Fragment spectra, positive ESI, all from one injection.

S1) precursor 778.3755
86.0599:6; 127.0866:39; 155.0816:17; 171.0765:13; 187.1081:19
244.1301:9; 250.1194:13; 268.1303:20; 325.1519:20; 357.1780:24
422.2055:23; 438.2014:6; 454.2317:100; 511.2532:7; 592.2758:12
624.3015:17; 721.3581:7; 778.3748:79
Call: Likely formula C34H51N9O12 ([M+H]+, ion C34H52N9O12+). Class: Polypeptides. Confidence 0.92. Retention time: 2.2 min.
Peaks:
- 778.3748: C34H52N9O12+ (precursor)
- 438.2014: C24H28N3O5+
- 357.1780: C16H21N8O2+
- 325.1519: C15H17N8O+
- 268.1303: C13H14N7+
- 244.1301: C11H14N7+
- 187.1081: C8H15N2O3+
- 171.0765: C7H11N2O3+
- 155.0816: C7H11N2O2+
- 127.0866: C6H11N2O+
- 86.0599: C4H8NO+
Possible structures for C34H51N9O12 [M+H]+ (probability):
- CC(NC(=O)C1CCCN1C(=O)CNC(=O)C1CC(O)CN1C(=O)C1CCCN1C(=O)CNC(=O)C1CC(O)CN1C(=O)C1CCCN1C(=O)CN)C(=O)O (in silico), p=0.18
- not listed, p=0.82

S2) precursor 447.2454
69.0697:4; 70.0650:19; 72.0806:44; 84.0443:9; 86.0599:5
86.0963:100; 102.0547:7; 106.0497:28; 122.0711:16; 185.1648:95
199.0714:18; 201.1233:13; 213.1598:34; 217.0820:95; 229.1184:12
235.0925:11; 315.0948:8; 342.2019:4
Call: Likely formula C19H34N4O8 ([M+H]+, ion C19H35N4O8+). Class: Polypeptides. Confidence 0.98. Retention time: 1.7 min.
Peaks:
- 342.2019: C16H28N3O5+
- 235.0925: C8H15N2O6+
- 229.1184: C10H17N2O4+
- 217.0820: C8H13N2O5+
- 213.1598: C11H21N2O2+
- 201.1233: C9H17N2O3+
- 199.0714: C8H11N2O4+
- 185.1648: C10H21N2O+
- 122.0711: C6H8N3+
- 106.0497: C3H8NO3+
- 102.0547: C4H8NO2+
- 86.0963: C5H12N+
- 86.0599: C4H8NO+
- 84.0443: C4H6NO+
- 72.0806: C4H10N+
- 70.0650: C4H8N+
- 69.0697: C5H9+
Possible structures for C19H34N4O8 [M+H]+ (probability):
- CCC(C)C(N)C(=O)NC(C(=O)NC(CCC(=O)O)C(=O)NC(CO)C(=O)O)C(C)C (in silico), p=0.19
- not listed, p=0.81

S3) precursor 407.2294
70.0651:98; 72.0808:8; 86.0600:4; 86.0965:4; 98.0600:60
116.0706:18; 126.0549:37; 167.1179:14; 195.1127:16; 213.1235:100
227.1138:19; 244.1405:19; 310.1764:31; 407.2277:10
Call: Likely formula C20H30N4O5 ([M+H]+, ion C20H31N4O5+). Confidence 0.98. Retention time: 1.8 min.
Peaks:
- 407.2277: C20H31N4O5+ (precursor)
- 310.1764: C15H24N3O4+ (C5H7NO lost)
- 227.1138: C9H15N4O3+
- 213.1235: C10H17N2O3+
- 195.1127: C10H15N2O2+
- 167.1179: C9H15N2O+
- 126.0549: C6H8NO2+
- 116.0706: C5H10NO2+
- 98.0600: C5H8NO+
- 86.0965: C5H12N+
- 86.0600: C4H8NO+
- 72.0808: C4H10N+
- 70.0651: C4H8N+
Possible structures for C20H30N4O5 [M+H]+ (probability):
- O=C(O)C1CCCN1C(=O)C1CCCN1C(=O)C1CCCN1C(=O)C1CCCN1 (in silico), p=0.22
- O=C(OC(=O)C1CCCN1C(=O)C1CCCN1)C1CCCN1C(=O)C1CCCN1, p=0.03
- not listed, p=0.75

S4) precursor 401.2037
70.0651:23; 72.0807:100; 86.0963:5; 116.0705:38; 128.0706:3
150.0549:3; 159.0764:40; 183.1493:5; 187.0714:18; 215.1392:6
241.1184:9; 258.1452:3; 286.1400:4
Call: Likely formula C17H28N4O7 ([M+H]+, ion C17H29N4O7+). Confidence 0.98. Retention time: 2.5 min.
Peaks:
- 286.1400: C12H20N3O5+
- 241.1184: C11H17N2O4+
- 215.1392: C10H19N2O3+
- 187.0714: C7H11N2O4+
- 183.1493: C10H19N2O+
- 159.0764: C6H11N2O3+
- 116.0705: C5H10NO2+
- 86.0963: C5H12N+
- 72.0807: C4H10N+
- 70.0651: C4H8N+

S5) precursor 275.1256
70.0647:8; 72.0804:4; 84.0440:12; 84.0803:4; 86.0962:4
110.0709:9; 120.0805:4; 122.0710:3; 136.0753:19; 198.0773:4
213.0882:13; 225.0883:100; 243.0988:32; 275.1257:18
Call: Best formula C12H14N6O2 as [M+H]+; not identified further. Retention time: 1.8 min.
Peaks:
- 275.1257: C12H15N6O2+ (precursor)
- 243.0988: C11H11N6O+ (CH4O lost)
- 225.0883: C11H9N6+ (CH6O2 lost)
- 213.0882: C10H9N6+ (C2H6O2 lost)
- 136.0753: C8H10NO+
- 120.0805: C8H10N+
- 110.0709: C5H8N3+
- 84.0803: C5H10N+
- 84.0440: C4H6NO+
- 72.0804: C4H10N+
- 70.0647: C4H8N+

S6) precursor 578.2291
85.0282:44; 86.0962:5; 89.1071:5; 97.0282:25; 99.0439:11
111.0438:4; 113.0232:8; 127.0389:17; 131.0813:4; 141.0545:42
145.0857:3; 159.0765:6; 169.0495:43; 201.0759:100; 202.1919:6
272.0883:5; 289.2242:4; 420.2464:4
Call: Likely formula C21H36O17 ([M+NH4]+, ion C21H40NO17+). Class: Organooxygen compounds. Confidence 1.00. Retention time: 1.8 min.
Peaks:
- 201.0759: C9H13O5+
- 169.0495: C8H9O4+
- 141.0545: C7H9O3+
- 127.0389: C6H7O3+
- 113.0232: C5H5O3+
- 99.0439: C5H7O2+
- 97.0282: C5H5O2+
- 85.0282: C4H5O2+

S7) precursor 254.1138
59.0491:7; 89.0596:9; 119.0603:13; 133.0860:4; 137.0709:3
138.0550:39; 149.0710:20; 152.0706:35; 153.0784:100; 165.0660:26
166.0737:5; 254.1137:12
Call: Ion formula C11H16N3O4+; adduct and structure open. Class: Pyridines and derivatives. Confidence 0.96. Retention time: 2.5 min.
Peaks:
- 254.1137: C11H16N3O4+ (precursor)
- 165.0660: C8H9N2O2+ (C3H7NO2 lost)
- 153.0784: C8H11NO2+•
- 152.0706: C8H10NO2+
- 149.0710: C8H9N2O+
- 138.0550: C7H8NO2+
- 119.0603: C7H7N2+
- 89.0596: C4H9O2+
- 59.0491: C3H7O+

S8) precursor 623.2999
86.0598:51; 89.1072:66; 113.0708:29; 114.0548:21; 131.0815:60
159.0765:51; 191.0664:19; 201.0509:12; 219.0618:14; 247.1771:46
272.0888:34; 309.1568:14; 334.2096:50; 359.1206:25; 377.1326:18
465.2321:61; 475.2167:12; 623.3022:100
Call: Likely formula C23H42N8O12 ([M+H]+, ion C23H43N8O12+). Class: Carboxylic acids and derivatives. Confidence 0.99. Retention time: 2.0 min.
Peaks:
- 623.3022: C23H43N8O12+ (precursor)
- 359.1206: C15H21NO9+•
- 309.1568: C15H17N8+
- 272.0888: C11H10N7O2+
- 247.1771: C10H23N4O3+
- 191.0664: C6H11N2O5+
- 159.0765: C6H11N2O3+
- 131.0815: C5H11N2O2+
- 114.0548: C5H8NO2+
- 113.0708: C5H9N2O+
- 89.1072: C4H13N2+
- 86.0598: C4H8NO+
Possible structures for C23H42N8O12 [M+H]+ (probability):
- Malleobactin X, NCCCCNC(=O)C(CCCN(O)C=O)NC(=O)C(CO)NC(=O)C(NC(=O)C(N)CCCN(O)C=O)C(O)C(=O)O, p=0.18
- Malleobactin B, NCCCCNC(=O)C(CCCN(O)C=O)NC(=O)C(CO)NC(=O)C(NC(=O)C(CCCNO)NC=O)C(O)C(=O)O, p=0.15
- not listed, p=0.67

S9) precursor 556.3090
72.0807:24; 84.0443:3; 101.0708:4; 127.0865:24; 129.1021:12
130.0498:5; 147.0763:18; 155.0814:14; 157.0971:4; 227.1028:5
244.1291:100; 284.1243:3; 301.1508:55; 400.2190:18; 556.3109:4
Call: Likely formula C24H41N7O8 ([M+H]+, ion C24H42N7O8+). Confidence 0.97. Retention time: 2.4 min.
Peaks:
- 556.3109: C24H42N7O8+ (precursor)
- 400.2190: C17H30N5O6+
- 301.1508: C12H21N4O5+
- 244.1291: C10H18N3O4+
- 155.0814: C7H11N2O2+
- 147.0763: C5H11N2O3+
- 130.0498: C5H8NO3+
- 129.1021: C6H13N2O+
- 127.0865: C6H11N2O+
- 72.0807: C4H10N+

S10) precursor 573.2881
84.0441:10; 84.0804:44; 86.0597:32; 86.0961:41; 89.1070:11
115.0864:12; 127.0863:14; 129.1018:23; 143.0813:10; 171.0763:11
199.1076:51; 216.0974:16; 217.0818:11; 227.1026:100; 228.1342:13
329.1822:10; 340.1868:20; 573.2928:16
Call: Likely formula C24H40N6O10 ([M+H]+, ion C24H41N6O10+). Class: Polypeptides. Confidence 0.96. Retention time: 2.4 min.
Peaks:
- 573.2928: C24H41N6O10+ (precursor)
- 340.1868: C16H26N3O5+
- 329.1822: C14H25N4O5+
- 228.1342: C10H18N3O3+
- 227.1026: C10H15N2O4+
- 217.0818: C8H13N2O5+
- 216.0974: C8H14N3O4+
- 199.1076: C9H15N2O3+
- 171.0763: C7H11N2O3+
- 143.0813: C6H11N2O2+
- 129.1018: C6H13N2O+
- 127.0863: C6H11N2O+
- 115.0864: C5H11N2O+
- 89.1070: C4H13N2+
- 86.0961: C5H12N+
- 86.0597: C4H8NO+
- 84.0804: C5H10N+
- 84.0441: C4H6NO+

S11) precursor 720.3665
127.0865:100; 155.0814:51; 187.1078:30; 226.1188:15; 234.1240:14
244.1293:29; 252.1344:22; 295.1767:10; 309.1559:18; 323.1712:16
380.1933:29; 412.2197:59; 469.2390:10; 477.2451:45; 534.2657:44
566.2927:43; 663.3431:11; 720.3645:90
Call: Likely formula C32H49N9O10 ([M+H]+, ion C32H50N9O10+). Class: Polypeptides. Confidence 0.97. Retention time: 2.4 min.
Peaks:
- 720.3645: C32H50N9O10+ (precursor)
- 566.2927: C25H40N7O8+
- 534.2657: C24H36N7O7+
- 323.1712: C15H23N4O4+
- 295.1767: C14H23N4O3+
- 252.1344: C12H18N3O3+
- 244.1293: C10H18N3O4+
- 234.1240: C12H16N3O2+
- 226.1188: C10H16N3O3+
- 187.1078: C8H15N2O3+
- 155.0814: C7H11N2O2+
- 127.0865: C6H11N2O+
Possible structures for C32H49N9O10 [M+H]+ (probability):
- CC(NC(=O)C1CCCN1C(=O)CNC(=O)C(C)NC(=O)C1CCCN1C(=O)CNC(=O)C1CCCN1C(=O)C1CCCN1C(=O)CN)C(=O)O (in silico), p=0.17
- not listed, p=0.83

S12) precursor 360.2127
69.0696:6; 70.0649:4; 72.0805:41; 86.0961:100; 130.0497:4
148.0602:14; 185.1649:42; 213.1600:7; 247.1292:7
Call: Likely formula C16H29N3O6 ([M+H]+, ion C16H30N3O6+). Class: Polypeptides. Confidence 1.00. Retention time: 2.0 min.
Peaks:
- 247.1292: C10H19N2O5+
- 213.1600: C11H21N2O2+
- 185.1649: C10H21N2O+
- 148.0602: C5H10NO4+
- 86.0961: C5H12N+
- 72.0805: C4H10N+
- 69.0696: C5H9+
Possible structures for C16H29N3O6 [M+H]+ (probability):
- Ile-Val-Glu, CCC(C)C(N)C(=O)NC(C(=O)NC(CCC(=O)O)C(=O)O)C(C)C, p=0.48
- Leu-Val-Glu, CC(C)CC(N)C(=O)NC(C(=O)NC(CCC(=O)O)C(=O)O)C(C)C, p=0.06
- Val-Ile-Glu, CCC(C)C(NC(=O)C(N)C(C)C)C(=O)NC(CCC(=O)O)C(=O)O, p=0.04
- not listed, p=0.42

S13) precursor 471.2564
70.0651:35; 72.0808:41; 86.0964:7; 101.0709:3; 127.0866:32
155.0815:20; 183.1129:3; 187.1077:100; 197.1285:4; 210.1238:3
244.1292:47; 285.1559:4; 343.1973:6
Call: Likely formula C20H34N6O7 ([M+H]+, ion C20H35N6O7+). Class: Polypeptides. Confidence 0.90. Retention time: 2.2 min.
Peaks:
- 343.1973: C15H27N4O5+
- 285.1559: C12H21N4O4+
- 244.1292: C10H18N3O4+
- 187.1077: C8H15N2O3+
- 155.0815: C7H11N2O2+
- 127.0866: C6H11N2O+
- 86.0964: C5H12N+
- 72.0808: C4H10N+
- 70.0651: C4H8N+

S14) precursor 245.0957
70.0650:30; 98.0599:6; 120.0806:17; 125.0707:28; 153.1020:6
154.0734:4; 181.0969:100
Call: Likely formula C10H16N2O3S ([M+H]+, ion C10H17N2O3S+). Class: Carboxylic acids and derivatives. Confidence 1.00. Retention time: 1.7 min.
Peaks:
- 181.0969: C9H13N2O2+ (CH4OS lost)
- 153.1020: C8H13N2O+ (C2H4O2S lost)
- 125.0707: C6H9N2O+
- 120.0806: C8H10N+
- 98.0599: C5H8NO+
- 70.0650: C4H8N+
Possible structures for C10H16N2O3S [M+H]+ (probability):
- Cyclo(L-Pro-OMet), C[S+]([O-])CCC1NC(=O)C2CCCN2C1=O, p=0.55
- not listed, p=0.45

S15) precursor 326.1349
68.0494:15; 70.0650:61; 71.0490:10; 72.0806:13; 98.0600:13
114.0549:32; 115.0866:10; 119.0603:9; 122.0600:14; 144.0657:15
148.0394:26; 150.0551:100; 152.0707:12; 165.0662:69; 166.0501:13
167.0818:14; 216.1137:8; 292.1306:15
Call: Likely formula C14H19N3O6 ([M+H]+, ion C14H20N3O6+). Confidence 0.94. Retention time: 1.7 min.
Peaks:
- 216.1137: C12H14N3O+
- 167.0818: C8H11N2O2+
- 166.0501: C8H8NO3+
- 165.0662: C8H9N2O2+
- 152.0707: C8H10NO2+
- 150.0551: C8H8NO2+
- 148.0394: C8H6NO2+
- 144.0657: C6H10NO3+
- 122.0600: C7H8NO+
- 119.0603: C7H7N2+
- 115.0866: C5H11N2O+
- 114.0549: C5H8NO2+
- 98.0600: C5H8NO+
- 72.0806: C4H10N+
- 71.0490: C4H7O+
- 70.0650: C4H8N+
- 68.0494: C4H6N+

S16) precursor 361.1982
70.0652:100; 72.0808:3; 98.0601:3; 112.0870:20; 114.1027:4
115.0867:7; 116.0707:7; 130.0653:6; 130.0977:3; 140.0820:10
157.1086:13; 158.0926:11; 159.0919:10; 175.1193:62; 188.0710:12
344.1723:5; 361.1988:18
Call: Likely formula C17H24N6O3 ([M+H]+, ion C17H25N6O3+). Class: Carboxylic acids and derivatives. Confidence 0.96. Retention time: 2.1 min.
Peaks:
- 361.1988: C17H25N6O3+ (precursor)
- 344.1723: C17H22N5O3+ (NH3 lost)
- 188.0710: C11H10NO2+
- 175.1193: C6H15N4O2+
- 159.0919: C10H11N2+
- 158.0926: C6H12N3O2+
- 157.1086: C6H13N4O+
- 140.0820: C6H10N3O+
- 130.0653: C9H8N+
- 116.0707: C5H10NO2+
- 115.0867: C5H11N2O+
- 114.1027: C5H12N3+
- 112.0870: C5H10N3+
- 70.0652: C4H8N+
Possible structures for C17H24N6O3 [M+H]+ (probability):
- N=C(N)NCCCC(N)C(=O)NC(Cc1c[nH]c2ccccc12)C(=O)O, p=0.19
- not listed, p=0.81

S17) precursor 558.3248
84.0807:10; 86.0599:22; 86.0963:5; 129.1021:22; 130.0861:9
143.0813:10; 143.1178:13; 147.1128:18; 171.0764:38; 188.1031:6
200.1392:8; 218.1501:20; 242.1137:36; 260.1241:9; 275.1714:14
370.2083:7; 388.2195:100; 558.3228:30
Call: Likely formula C24H43N7O8 ([M+H]+, ion C24H44N7O8+). Confidence 0.95. Retention time: 1.7 min.
Peaks:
- 558.3228: C24H44N7O8+ (precursor)
- 388.2195: C16H30N5O6+
- 370.2083: C16H28N5O5+
- 275.1714: C11H23N4O4+
- 260.1241: C10H18N3O5+
- 242.1137: C10H16N3O4+
- 218.1501: C9H20N3O3+
- 200.1392: C9H18N3O2+
- 188.1031: C7H14N3O3+
- 171.0764: C7H11N2O3+
- 147.1128: C6H15N2O2+
- 143.1178: C7H15N2O+
- 143.0813: C6H11N2O2+
- 130.0861: C6H12NO2+
- 129.1021: C6H13N2O+
- 86.0963: C5H12N+
- 86.0599: C4H8NO+
- 84.0807: C5H10N+

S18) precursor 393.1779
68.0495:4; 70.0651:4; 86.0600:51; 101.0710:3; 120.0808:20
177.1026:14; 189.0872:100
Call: Likely formula C18H24N4O6 ([M+H]+, ion C18H25N4O6+). Class: Carboxylic acids and derivatives. Confidence 1.00. Retention time: 2.3 min.
Peaks:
- 189.0872: C7H13N2O4+
- 177.1026: C10H13N2O+
- 120.0808: C8H10N+
- 86.0600: C4H8NO+
- 68.0495: C4H6N+
Possible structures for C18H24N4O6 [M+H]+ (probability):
- NC(Cc1ccccc1)C(=O)NCC(=O)N1CC(O)CC1C(=O)NCC(=O)O (in silico), p=0.19
- NCC(=O)NC(Cc1ccccc1)C(=O)N1CC(O)CC1C(=O)NCC(=O)O (in silico), p=0.03
- not listed, p=0.78

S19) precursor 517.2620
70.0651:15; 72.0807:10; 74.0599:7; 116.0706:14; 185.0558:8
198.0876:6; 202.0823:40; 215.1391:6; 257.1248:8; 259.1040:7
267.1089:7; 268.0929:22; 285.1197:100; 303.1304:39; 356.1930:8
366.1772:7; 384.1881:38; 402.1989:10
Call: Likely formula C21H36N6O9 ([M+H]+, ion C21H37N6O9+). Class: Carboxylic acids and derivatives. Confidence 0.99. Retention time: 2.2 min.
Peaks:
- 402.1989: C16H28N5O7+
- 384.1881: C16H26N5O6+
- 366.1772: C16H24N5O5+
- 356.1930: C15H26N5O5+
- 303.1304: C11H19N4O6+
- 285.1197: C11H17N4O5+
- 268.0929: C11H14N3O5+
- 267.1089: C11H15N4O4+
- 259.1040: C9H15N4O5+
- 257.1248: C10H17N4O4+
- 215.1391: C10H19N2O3+
- 202.0823: C7H12N3O4+
- 198.0876: C8H12N3O3+
- 185.0558: C7H9N2O4+
- 116.0706: C5H10NO2+
- 74.0599: C3H8NO+
- 72.0807: C4H10N+
- 70.0651: C4H8N+

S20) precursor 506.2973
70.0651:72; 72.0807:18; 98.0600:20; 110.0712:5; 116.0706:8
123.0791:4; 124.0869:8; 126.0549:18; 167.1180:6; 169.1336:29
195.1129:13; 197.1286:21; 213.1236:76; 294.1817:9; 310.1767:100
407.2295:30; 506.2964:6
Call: Likely formula C25H39N5O6 ([M+H]+, ion C25H40N5O6+). Class: Polypeptides. Confidence 0.99. Retention time: 2.5 min.
Peaks:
- 506.2964: C25H40N5O6+ (precursor)
- 407.2295: C20H31N4O5+ (C5H9NO lost)
- 310.1767: C15H24N3O4+
- 294.1817: C15H24N3O3+
- 213.1236: C10H17N2O3+
- 197.1286: C10H17N2O2+
- 195.1129: C10H15N2O2+
- 169.1336: C9H17N2O+
- 167.1180: C9H15N2O+
- 126.0549: C6H8NO2+
- 124.0869: C6H10N3+
- 116.0706: C5H10NO2+
- 110.0712: C5H8N3+
- 98.0600: C5H8NO+
- 72.0807: C4H10N+
- 70.0651: C4H8N+
Possible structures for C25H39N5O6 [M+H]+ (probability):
- CC(C)C(N)C(=O)N1CCCC1C(=O)N1CCCC1C(=O)N1CCCC1C(=O)N1CCCC1C(=O)O (in silico), p=0.20
- CC(C)C(NC(=O)C1CCCN1)C(=O)N1CCCC1C(=O)N1CCCC1C(=O)N1CCCC1C(=O)O (in silico), p=0.03
- not listed, p=0.77

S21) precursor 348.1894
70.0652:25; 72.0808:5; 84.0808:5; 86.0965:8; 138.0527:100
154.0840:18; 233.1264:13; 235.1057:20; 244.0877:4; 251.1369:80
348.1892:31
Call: Likely formula C16H27N3O4 ([M+Na]+, ion C16H27N3NaO4+). Confidence 0.96. Retention time: 2.4 min.
Peaks:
- 348.1892: C16H27N3NaO4+ (precursor)
- 251.1369: C11H20N2NaO3+ (C5H7NO lost)
- 235.1057: C10H16N2NaO3+
- 233.1264: C11H18N2NaO2+
- 154.0840: C6H13NNaO2+
- 138.0527: C5H9NNaO2+
- 86.0965: C5H12N+
- 84.0808: C5H10N+
- 72.0808: C4H10N+
- 70.0652: C4H8N+
Possible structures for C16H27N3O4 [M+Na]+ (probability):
- Ile-Pro-Pro, CCC(C)C(N)C(=O)N1CCCC1C(=O)N1CCCC1C(=O)O, p=0.38
- Leu-Pro-Pro, CC(C)CC(N)C(=O)N1CCCC1C(=O)N1CCCC1C(=O)O, p=0.35
- not listed, p=0.27

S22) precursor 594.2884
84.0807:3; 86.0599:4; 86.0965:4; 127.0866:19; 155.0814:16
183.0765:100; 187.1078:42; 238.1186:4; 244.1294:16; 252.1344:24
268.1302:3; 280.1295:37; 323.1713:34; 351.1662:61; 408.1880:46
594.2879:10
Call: Likely formula C26H39N7O9 ([M+H]+, ion C26H40N7O9+). Class: Polypeptides. Confidence 0.96. Retention time: 2.0 min.
Peaks:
- 594.2879: C26H40N7O9+ (precursor)
- 408.1880: C18H26N5O6+
- 351.1662: C16H23N4O5+
- 323.1713: C15H23N4O4+
- 252.1344: C12H18N3O3+
- 187.1078: C8H15N2O3+
- 183.0765: C8H11N2O3+
- 155.0814: C7H11N2O2+
- 127.0866: C6H11N2O+
- 86.0599: C4H8NO+

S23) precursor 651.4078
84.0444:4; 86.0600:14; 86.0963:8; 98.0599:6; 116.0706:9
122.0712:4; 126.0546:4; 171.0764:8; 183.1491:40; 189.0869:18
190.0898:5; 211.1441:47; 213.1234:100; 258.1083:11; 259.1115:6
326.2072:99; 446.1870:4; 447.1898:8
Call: Ion formula C32H55N6O8+; adduct and structure open. Class: Polypeptides. Confidence 0.99. Retention time: 2.3 min.
Peaks:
- 326.2072: C16H28N3O4+
- 259.1115: C19H15O+
- 258.1083: C10H16N3O5+
- 213.1234: C10H17N2O3+
- 211.1441: C11H19N2O2+
- 189.0869: C7H13N2O4+
- 183.1491: C10H19N2O+
- 171.0764: C7H11N2O3+
- 126.0546: C6H8NO2+
- 116.0706: C5H10NO2+
- 98.0599: C5H8NO+
- 86.0963: C5H12N+
- 86.0600: C4H8NO+

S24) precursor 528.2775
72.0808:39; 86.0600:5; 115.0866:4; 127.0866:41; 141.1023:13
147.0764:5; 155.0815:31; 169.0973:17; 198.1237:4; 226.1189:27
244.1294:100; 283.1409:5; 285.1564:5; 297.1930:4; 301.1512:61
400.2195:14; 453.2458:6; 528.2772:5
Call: Likely formula C22H37N7O8 ([M+H]+, ion C22H38N7O8+). Confidence 0.96. Retention time: 2.1 min.
Peaks:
- 528.2772: C22H38N7O8+ (precursor)
- 453.2458: C20H33N6O6+ (C2H5NO2 lost)
- 400.2195: C17H30N5O6+
- 301.1512: C12H21N4O5+
- 285.1564: C12H21N4O4+
- 226.1189: C10H16N3O3+
- 198.1237: C9H16N3O2+
- 169.0973: C8H13N2O2+
- 155.0815: C7H11N2O2+
- 147.0764: C5H11N2O3+
- 141.1023: C7H13N2O+
- 127.0866: C6H11N2O+
- 86.0600: C4H8NO+
- 72.0808: C4H10N+

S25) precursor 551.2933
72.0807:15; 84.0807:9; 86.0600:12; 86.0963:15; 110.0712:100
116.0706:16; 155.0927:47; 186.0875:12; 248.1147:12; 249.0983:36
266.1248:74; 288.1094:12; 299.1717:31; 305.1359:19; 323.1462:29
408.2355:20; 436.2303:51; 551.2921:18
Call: Likely formula C24H38N8O7 ([M+H]+, ion C24H39N8O7+). Class: Polypeptides. Confidence 0.99. Retention time: 2.5 min.
Peaks:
- 551.2921: C24H39N8O7+ (precursor)
- 436.2303: C19H30N7O5+
- 408.2355: C18H30N7O4+
- 323.1462: C13H19N6O4+
- 305.1359: C13H17N6O3+
- 288.1094: C13H14N5O3+
- 266.1248: C11H16N5O3+
- 249.0983: C11H13N4O3+
- 248.1147: C11H14N5O2+
- 186.0875: C7H12N3O3+
- 155.0927: C6H11N4O+
- 116.0706: C5H10NO2+
- 110.0712: C5H8N3+
- 86.0963: C5H12N+
- 86.0600: C4H8NO+
- 84.0807: C5H10N+
- 72.0807: C4H10N+
Possible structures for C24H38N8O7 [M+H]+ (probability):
- CCC(C)C(NC(=O)CNC(=O)C(CCC(N)=O)NC(=O)C(N)Cc1cnc[nH]1)C(=O)N1CCCC1C(=O)O (in silico), p=0.07
- CC(C)CC(NC(=O)CNC(=O)C(CCC(N)=O)NC(=O)C(N)Cc1cnc[nH]1)C(=O)N1CCCC1C(=O)O (in silico), p=0.05
- not listed, p=0.88

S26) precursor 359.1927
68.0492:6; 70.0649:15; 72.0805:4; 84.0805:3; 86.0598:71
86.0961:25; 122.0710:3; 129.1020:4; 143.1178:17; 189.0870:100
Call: Likely formula C15H26N4O6 ([M+H]+, ion C15H27N4O6+). Class: Carboxylic acids and derivatives. Confidence 0.98. Retention time: 1.9 min.
Peaks:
- 189.0870: C7H13N2O4+
- 143.1178: C7H15N2O+
- 86.0961: C5H12N+
- 86.0598: C4H8NO+
- 72.0805: C4H10N+
- 70.0649: C4H8N+
- 68.0492: C4H6N+
Possible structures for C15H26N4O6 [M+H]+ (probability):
- CC(C)CC(NC(=O)CN)C(=O)N1CC(O)CC1C(=O)NCC(=O)O (in silico), p=0.10
- CCC(C)C(NC(=O)CN)C(=O)N1CC(O)CC1C(=O)NCC(=O)O (in silico), p=0.04
- not listed, p=0.86

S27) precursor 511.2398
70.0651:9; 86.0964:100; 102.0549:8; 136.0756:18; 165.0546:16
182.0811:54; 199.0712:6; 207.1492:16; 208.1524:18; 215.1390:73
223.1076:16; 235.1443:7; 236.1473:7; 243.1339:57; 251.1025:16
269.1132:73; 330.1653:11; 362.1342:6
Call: Likely formula C23H34N4O9 ([M+H]+, ion C23H35N4O9+). Class: Polypeptides. Confidence 0.99. Retention time: 2.5 min.
Peaks:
- 362.1342: C17H20N3O6+
- 330.1653: C14H24N3O6+
- 269.1132: C12H17N2O5+
- 251.1025: C12H15N2O4+
- 243.1339: C11H19N2O4+
- 235.1443: C13H19N2O2+
- 223.1076: C11H15N2O3+
- 215.1390: C10H19N2O3+
- 207.1492: C12H19N2O+
- 199.0712: C8H11N2O4+
- 182.0811: C9H12NO3+
- 165.0546: C9H9O3+
- 136.0756: C8H10NO+
- 102.0549: C4H8NO2+
- 86.0964: C5H12N+
- 70.0651: C4H8N+

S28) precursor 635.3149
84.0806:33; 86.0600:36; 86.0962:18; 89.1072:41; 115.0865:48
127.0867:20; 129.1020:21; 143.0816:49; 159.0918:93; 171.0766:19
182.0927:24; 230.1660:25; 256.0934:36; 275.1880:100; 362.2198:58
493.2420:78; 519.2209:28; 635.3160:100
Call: Likely formula C28H42N8O9 ([M+H]+, ion C28H43N8O9+). Class: Peptidomimetics. Confidence 0.99. Retention time: 2.3 min.
Peaks:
- 635.3160: C28H43N8O9+ (precursor)
- 362.2198: C20H30N2O4+•
- 275.1880: C17H25NO2+•
- 230.1660: C16H22O+•
- 182.0927: C8H12N3O2+
- 171.0766: C7H11N2O3+
- 159.0918: C10H11N2+
- 143.0816: C6H11N2O2+
- 129.1020: C6H13N2O+
- 127.0867: C6H11N2O+
- 115.0865: C5H11N2O+
- 89.1072: C4H13N2+
- 86.0962: C5H12N+
- 86.0600: C4H8NO+
- 84.0806: C5H10N+

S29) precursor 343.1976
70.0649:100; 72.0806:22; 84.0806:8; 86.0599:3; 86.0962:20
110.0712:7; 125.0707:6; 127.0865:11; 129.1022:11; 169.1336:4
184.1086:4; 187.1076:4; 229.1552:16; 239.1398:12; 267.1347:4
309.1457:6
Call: Likely formula C15H26N4O5 ([M+H]+, ion C15H27N4O5+). Class: Carboxylic acids and derivatives. Confidence 0.95. Retention time: 2.4 min.
Peaks:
- 267.1347: C13H19N2O4+ (C2H8N2O lost)
- 239.1398: C12H19N2O3+
- 229.1552: C11H21N2O3+
- 184.1086: C8H14N3O2+
- 129.1022: C6H13N2O+
- 127.0865: C6H11N2O+
- 125.0707: C6H9N2O+
- 110.0712: C5H8N3+
- 86.0962: C5H12N+
- 84.0806: C5H10N+
- 72.0806: C4H10N+
- 70.0649: C4H8N+
Possible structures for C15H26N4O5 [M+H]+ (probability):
- Asn-Ile-Pro, CCC(C)C(NC(=O)C(N)CC(N)=O)C(=O)N1CCCC1C(=O)O, p=0.12
- Asn-Leu-Pro, CC(C)CC(NC(=O)C(N)CC(N)=O)C(=O)N1CCCC1C(=O)O, p=0.05
- not listed, p=0.83

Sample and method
Sample origin: Burkholderia
Mass spectrometer: Orbitrap ID-X
Study design: Lasso peptide biosynthetic gene clusters were expressed in heterologous hosts (Burkholderia, Escherichia coli, Streptomyces coelicolor). Cultures were grown in different media and extracted with several methods, with empty-vector strains as controls.
Sample metadata: method: Orbitrap ID-X LC-MS/MS; extract: XAD resin; medium: M9
Study: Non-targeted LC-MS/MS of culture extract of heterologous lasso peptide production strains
